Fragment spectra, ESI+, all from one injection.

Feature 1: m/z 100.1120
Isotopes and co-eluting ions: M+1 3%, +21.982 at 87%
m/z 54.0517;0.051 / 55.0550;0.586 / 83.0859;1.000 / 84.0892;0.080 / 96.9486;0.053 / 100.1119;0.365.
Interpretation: Composition C6H14N+; not identified further. Confidence 1.00. tR 902 s. CE 30.

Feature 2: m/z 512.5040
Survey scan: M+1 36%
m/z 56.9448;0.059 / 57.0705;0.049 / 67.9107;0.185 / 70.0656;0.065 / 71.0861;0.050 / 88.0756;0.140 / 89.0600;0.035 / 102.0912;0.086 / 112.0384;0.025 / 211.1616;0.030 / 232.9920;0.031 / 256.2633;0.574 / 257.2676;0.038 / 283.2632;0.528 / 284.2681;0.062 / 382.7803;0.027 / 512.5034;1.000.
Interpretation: Composition C32H66NO3+; not identified further. Confidence 0.99. tR 940 s. CE 30.

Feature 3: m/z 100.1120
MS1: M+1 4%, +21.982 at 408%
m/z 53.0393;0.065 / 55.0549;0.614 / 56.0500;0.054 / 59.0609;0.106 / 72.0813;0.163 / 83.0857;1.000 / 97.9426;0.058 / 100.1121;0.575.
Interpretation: Likely formula C6H13N ([M+H]+, ion C6H14N+). Confidence 0.87. tR 1080 s. CE 30.
Structure candidates for C6H13N [M+H]+, most likely first: 12% Cyclohexylamine, NC1CCCCC1; 4% 2,2,3,3-tetramethylaziridine, CC1(C)NC1(C)C; 84% none of these

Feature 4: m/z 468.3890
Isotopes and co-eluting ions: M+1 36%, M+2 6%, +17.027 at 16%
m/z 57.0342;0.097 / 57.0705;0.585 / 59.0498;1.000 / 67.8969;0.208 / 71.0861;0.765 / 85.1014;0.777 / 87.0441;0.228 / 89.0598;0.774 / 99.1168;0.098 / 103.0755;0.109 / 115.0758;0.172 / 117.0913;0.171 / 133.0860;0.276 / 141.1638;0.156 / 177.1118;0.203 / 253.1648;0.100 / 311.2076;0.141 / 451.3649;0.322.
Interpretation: Likely formula C24H50O7 ([M+NH4]+, ion C24H54NO7+). Class: Organooxygen compounds. Confidence 0.96. tR 877 s. CE 30.
Structure candidates for C24H50O7 [M+NH4]+, most likely first: 17% CCCCCCCCCCOCC(C)OCC(C)OCCOCCOCCOCCO (in silico); 83% none of these

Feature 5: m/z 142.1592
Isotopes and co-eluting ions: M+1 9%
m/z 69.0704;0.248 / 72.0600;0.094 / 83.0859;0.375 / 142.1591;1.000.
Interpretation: Composition C9H20N+; not identified further. Confidence 0.98. tR 1065 s. CE 30.

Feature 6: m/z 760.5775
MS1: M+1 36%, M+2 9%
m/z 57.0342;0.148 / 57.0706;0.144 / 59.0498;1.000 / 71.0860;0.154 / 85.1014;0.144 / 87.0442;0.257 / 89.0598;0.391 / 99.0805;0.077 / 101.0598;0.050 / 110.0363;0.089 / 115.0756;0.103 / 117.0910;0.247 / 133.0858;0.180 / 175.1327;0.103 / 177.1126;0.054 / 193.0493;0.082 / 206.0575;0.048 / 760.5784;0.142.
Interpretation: Likely formula C38H78O13 ([M+NH4]+, ion C38H82NO13+). Class: Organooxygen compounds. Confidence 0.91. tR 901 s. CE 30.
Structure candidates for C38H78O13 [M+NH4]+, most likely first: 21% CCCCCCCCCCOCC(C)OCC(C)OCC(C)OCC(C)OCCOCCOCCOCCOCCOCCOCCOCCO (in silico); 79% none of these

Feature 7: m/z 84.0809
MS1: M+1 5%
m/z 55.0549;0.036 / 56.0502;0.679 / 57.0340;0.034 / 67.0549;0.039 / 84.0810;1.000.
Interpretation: Composition C5H10N+; not identified further. Confidence 1.00. tR 1118 s. CE 30.
Structure candidates, most likely first: 14% Prolinol, OCC1CCCN1 as [M+H-H2O]+; 10% piperidin-3-ol, OC1CCCNC1 as [M+H-H2O]+; 5% Tetrahydropyridine, C1=CNCCC1 as [M+H]+; 71% none of these

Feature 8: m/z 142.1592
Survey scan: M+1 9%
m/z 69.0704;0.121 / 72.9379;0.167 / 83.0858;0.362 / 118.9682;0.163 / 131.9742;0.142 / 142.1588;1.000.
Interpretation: Composition C9H20N+; not identified further. Confidence 1.00. tR 912 s. CE 30.

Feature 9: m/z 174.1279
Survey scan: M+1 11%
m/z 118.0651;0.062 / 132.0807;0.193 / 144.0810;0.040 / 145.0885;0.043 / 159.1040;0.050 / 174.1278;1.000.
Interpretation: Level 2: 2,2,4-Trimethyl-1,2-dihydroquinoline | C12H15N | [M+H]+ | CC1=CC(C)(C)Nc2ccccc21 Regioisomers cannot be ruled out by MS2. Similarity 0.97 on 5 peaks. tR 891 s. CE 30.

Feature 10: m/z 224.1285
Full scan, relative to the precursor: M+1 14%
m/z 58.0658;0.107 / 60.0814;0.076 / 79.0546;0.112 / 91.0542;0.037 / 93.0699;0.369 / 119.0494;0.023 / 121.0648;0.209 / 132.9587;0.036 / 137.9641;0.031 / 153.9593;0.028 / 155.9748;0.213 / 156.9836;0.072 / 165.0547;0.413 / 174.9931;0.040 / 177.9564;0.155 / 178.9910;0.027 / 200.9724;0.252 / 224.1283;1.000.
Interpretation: Composition C12H18NO3+; not identified further. Confidence 1.00. tR 1084 s. CE 30.

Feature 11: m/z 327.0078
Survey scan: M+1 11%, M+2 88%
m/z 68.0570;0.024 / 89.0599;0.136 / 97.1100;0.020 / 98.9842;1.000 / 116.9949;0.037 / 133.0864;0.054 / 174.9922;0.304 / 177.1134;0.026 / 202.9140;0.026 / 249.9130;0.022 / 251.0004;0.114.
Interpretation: Composition C9H19Cl3O4P+; not identified further. Confidence 0.98. tR 1102 s. CE 30.
Structure candidates for C9H18Cl3O4P [M+H]+, most likely first: 28% Tris(1-chloro-2-propyl)phosphate, CC(CCl)OP(=O)(OC(C)CCl)OC(C)CCl; 5% bis(1-chloropropan-2-yl) 2-chloropropyl phosphate, CC(Cl)COP(=O)(OC(C)CCl)OC(C)CCl; 4% Tris(2-chloropropyl) phosphate, CC(Cl)COP(=O)(OCC(C)Cl)OCC(C)Cl; 63% none of these

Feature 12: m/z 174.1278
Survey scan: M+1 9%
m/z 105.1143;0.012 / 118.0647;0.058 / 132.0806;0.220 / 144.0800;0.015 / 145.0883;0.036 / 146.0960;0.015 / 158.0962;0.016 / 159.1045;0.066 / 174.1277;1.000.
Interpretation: Level 2: 2,2,4-Trimethyl-1,2-dihydroquinoline | C12H15N | [M+H]+ | CC1=CC(C)(C)Nc2ccccc21. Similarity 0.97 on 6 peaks. tR 1081 s. CE 30.

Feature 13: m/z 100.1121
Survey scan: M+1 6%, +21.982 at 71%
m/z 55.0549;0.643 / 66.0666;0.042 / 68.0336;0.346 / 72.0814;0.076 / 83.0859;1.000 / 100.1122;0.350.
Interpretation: Composition C6H14N+; not identified further. Confidence 1.00. tR 886 s. CE 30.

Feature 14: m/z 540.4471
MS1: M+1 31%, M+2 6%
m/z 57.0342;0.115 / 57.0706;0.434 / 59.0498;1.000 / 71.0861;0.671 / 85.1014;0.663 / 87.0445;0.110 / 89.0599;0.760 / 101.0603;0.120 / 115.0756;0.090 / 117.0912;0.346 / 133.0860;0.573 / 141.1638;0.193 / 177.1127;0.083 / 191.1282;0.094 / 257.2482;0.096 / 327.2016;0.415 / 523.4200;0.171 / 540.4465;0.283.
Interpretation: Likely formula C28H58O8 ([M+NH4]+, ion C28H62NO8+). Confidence 0.95. tR 909 s. CE 30.
Structure candidates for C28H58O8 [M+NH4]+, most likely first: 22% CCCCCCCCCCOCC(C)OCC(C)OCC(C)OCC(C)OCCOCCOCCO (in silico); 78% none of these

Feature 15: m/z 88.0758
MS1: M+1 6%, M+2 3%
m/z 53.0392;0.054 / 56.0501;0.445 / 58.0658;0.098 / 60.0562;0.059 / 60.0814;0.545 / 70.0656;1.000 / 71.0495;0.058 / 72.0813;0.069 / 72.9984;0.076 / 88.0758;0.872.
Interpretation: Likely formula C4H9NO ([M+H]+, ion C4H10NO+). Confidence 0.97. tR 1084 s. CE 30.
Structure candidates for C4H9NO [M+H]+, most likely first: 19% 2-(1-Aziridinyl)ethanol, OCCN1CC1; 3% butanal oxime, CCCC=NO; 3% N-propylformamide, CCCNC=O; 75% none of these

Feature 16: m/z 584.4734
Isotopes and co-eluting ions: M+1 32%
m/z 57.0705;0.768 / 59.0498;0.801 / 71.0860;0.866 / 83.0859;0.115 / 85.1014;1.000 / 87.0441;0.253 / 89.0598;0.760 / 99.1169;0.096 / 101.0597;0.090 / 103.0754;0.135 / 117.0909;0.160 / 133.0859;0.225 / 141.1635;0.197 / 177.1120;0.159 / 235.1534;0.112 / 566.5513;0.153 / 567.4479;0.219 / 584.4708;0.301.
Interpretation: Likely formula C30H62O9 ([M+NH4]+, ion C30H66NO9+). Confidence 0.95. tR 889 s. CE 30.
Structure candidates for C30H62O9 [M+NH4]+, most likely first: 22% CCCCCCCCCCOCC(C)OCC(C)OCC(C)OCC(C)OCCOCCOCCOCCO (in silico); 78% none of these

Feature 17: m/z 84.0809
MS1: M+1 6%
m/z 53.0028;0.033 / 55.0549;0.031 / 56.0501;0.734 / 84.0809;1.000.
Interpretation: Composition C5H10N+; not identified further. Confidence 1.00. tR 1102 s. CE 30.

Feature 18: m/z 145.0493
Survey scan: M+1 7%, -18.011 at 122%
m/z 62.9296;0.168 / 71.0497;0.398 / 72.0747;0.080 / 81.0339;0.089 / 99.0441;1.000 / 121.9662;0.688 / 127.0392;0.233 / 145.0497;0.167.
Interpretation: Composition C6H9O4+; not identified further. Confidence 0.99. tR 1108 s. CE 30.

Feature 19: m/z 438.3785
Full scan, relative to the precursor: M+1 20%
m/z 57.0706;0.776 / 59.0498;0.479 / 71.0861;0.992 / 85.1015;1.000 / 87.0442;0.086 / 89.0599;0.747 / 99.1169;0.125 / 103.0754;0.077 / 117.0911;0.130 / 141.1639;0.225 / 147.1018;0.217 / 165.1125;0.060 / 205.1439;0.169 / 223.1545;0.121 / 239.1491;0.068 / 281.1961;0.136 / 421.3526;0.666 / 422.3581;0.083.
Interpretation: Likely formula C23H48O6 ([M+NH4]+, ion C23H52NO6+). Confidence 0.96. tR 875 s. CE 30.
Structure candidates for C23H48O6 [M+NH4]+, most likely first: 16% CCCCCCCCCCOCC(C)OCC(C)OCC(C)OCCOCCO (in silico); 84% none of these

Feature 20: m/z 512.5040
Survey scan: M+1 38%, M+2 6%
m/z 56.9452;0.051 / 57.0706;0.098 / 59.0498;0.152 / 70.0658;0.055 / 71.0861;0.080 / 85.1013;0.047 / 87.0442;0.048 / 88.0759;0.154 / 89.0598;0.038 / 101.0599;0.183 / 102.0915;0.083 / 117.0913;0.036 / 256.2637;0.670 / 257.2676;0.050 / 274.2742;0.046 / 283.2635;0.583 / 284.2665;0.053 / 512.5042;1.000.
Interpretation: Composition C32H66NO3+; not identified further. Confidence 0.99. tR 909 s. CE 30.

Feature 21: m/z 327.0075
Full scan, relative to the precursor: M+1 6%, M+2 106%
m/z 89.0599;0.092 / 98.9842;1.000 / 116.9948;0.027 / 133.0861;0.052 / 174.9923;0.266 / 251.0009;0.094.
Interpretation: Best ion formula, uncertain: C9H19Cl3O4P+. Confidence 0.80. tR 1117 s. CE 30.
Structure candidates for C9H18Cl3O4P [M+H]+, most likely first: 19% Tris(2-chloropropyl) phosphate, CC(Cl)COP(=O)(OCC(C)Cl)OCC(C)Cl; 17% Tris(1-chloro-2-propyl)phosphate, CC(CCl)OP(=O)(OC(C)CCl)OC(C)CCl; 6% bis(1-chloropropan-2-yl) 2-chloropropyl phosphate, CC(Cl)COP(=O)(OC(C)CCl)OC(C)CCl; 4% 1-chloropropan-2-yl bis(2-chloropropyl) phosphate, CC(Cl)COP(=O)(OCC(C)Cl)OC(C)CCl; 4% Tris(3-chloropropyl) phosphate, O=P(OCCCCl)(OCCCCl)OCCCCl; 50% none of these

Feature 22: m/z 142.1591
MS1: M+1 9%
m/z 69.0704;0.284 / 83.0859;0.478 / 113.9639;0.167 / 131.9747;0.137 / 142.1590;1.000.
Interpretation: Composition C9H20N+; not identified further. Confidence 1.00. tR 896 s. CE 30.

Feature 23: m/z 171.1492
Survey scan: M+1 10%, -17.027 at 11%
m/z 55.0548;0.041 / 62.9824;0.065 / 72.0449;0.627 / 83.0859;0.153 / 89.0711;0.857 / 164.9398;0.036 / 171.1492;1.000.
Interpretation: Likely formula C9H18N2O ([M+H]+, ion C9H19N2O+). Confidence 0.90. tR 1081 s. CE 30.
Structure candidates for C9H18N2O [M+H]+, most likely first: 28% 3-Cyclohexyl-1,1-dimethylurea, CN(C)C(=O)NC1CCCCC1; 72% none of these

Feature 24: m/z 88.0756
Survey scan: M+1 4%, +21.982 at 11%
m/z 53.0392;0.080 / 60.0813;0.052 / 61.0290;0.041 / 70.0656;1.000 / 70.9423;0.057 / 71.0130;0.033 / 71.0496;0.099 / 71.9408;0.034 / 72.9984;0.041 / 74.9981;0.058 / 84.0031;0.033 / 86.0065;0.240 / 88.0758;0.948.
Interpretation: Likely formula C4H9NO ([M+H]+, ion C4H10NO+). Confidence 0.91. tR 1114 s. CE 30.

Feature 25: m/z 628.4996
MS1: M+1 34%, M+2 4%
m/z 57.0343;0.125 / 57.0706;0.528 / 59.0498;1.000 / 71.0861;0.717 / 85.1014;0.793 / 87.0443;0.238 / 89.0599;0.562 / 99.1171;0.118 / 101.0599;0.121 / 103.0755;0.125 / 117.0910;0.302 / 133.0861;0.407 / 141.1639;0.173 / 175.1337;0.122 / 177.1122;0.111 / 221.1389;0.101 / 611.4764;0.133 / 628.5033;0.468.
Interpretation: Likely formula C32H66O10 ([M+NH4]+, ion C32H70NO10+). Confidence 0.94. tR 887 s. CE 30.
Structure candidates for C32H66O10 [M+NH4]+, most likely first: 17% CCCCCCCCCCOCC(C)OCC(C)OCC(C)OCC(C)OCCOCCOCCOCCOCCO (in silico); 83% none of these

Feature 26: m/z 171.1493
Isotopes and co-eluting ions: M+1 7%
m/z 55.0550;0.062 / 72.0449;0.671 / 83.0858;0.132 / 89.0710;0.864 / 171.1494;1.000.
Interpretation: Likely formula C9H18N2O ([M+H]+, ion C9H19N2O+). Confidence 0.91. tR 898 s. CE 30.
Structure candidates for C9H18N2O [M+H]+, most likely first: 28% 3-Cyclohexyl-1,1-dimethylurea, CN(C)C(=O)NC1CCCCC1; 72% none of these

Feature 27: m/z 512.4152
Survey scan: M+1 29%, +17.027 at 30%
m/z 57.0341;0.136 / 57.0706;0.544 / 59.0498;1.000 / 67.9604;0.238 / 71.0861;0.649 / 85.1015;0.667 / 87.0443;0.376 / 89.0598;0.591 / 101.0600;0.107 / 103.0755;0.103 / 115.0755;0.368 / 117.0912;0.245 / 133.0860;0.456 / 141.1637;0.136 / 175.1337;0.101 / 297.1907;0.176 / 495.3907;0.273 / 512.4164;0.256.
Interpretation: Likely formula C26H54O8 ([M+NH4]+, ion C26H58NO8+). Class: Organooxygen compounds. Confidence 0.97. tR 874 s. CE 30.
Structure candidates for C26H54O8 [M+NH4]+, most likely first: 20% CCCCCCCCCCOCC(C)OCC(C)OCCOCCOCCOCCOCCO (in silico); 3% Dodecylheptaglycol, CCCCCCCCCCCCOCCOCCOCCOCCOCCOCCOCCO; 77% none of these

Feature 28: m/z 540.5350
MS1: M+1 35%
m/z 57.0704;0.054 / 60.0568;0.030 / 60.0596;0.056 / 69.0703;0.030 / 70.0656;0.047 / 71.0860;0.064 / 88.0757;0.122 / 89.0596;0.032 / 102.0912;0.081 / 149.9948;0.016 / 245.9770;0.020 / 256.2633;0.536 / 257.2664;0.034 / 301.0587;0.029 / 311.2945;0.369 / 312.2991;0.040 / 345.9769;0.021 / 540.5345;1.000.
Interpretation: Composition C34H70NO3+; not identified further. Confidence 0.98. tR 1079 s. CE 30.
Structure candidates for C34H69NO3 [M+H]+, most likely first: 14% 2-[dodecyl(2-hydroxyethyl)amino]ethyl octadecanoate, CCCCCCCCCCCCCCCCCC(=O)OCCN(CCO)CCCCCCCCCCCC; 86% none of these

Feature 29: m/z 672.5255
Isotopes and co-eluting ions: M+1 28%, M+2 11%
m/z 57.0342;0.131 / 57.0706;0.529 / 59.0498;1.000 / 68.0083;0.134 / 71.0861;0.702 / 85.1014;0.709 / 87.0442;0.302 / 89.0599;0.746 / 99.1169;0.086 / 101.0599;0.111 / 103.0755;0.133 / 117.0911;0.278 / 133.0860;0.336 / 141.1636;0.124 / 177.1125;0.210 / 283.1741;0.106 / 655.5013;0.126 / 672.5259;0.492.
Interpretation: Likely formula C34H70O11 ([M+NH4]+, ion C34H74NO11+). Class: Organooxygen compounds. Confidence 0.92. tR 887 s. CE 30.
Structure candidates for C34H70O11 [M+NH4]+, most likely first: 18% CCCCCCCCCCOCC(C)OCC(C)OCC(C)OCC(C)OCCOCCOCCOCCOCCOCCO (in silico); 82% none of these

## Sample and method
MS platform: Thermo Scientific Q Exactive Plus
Accession: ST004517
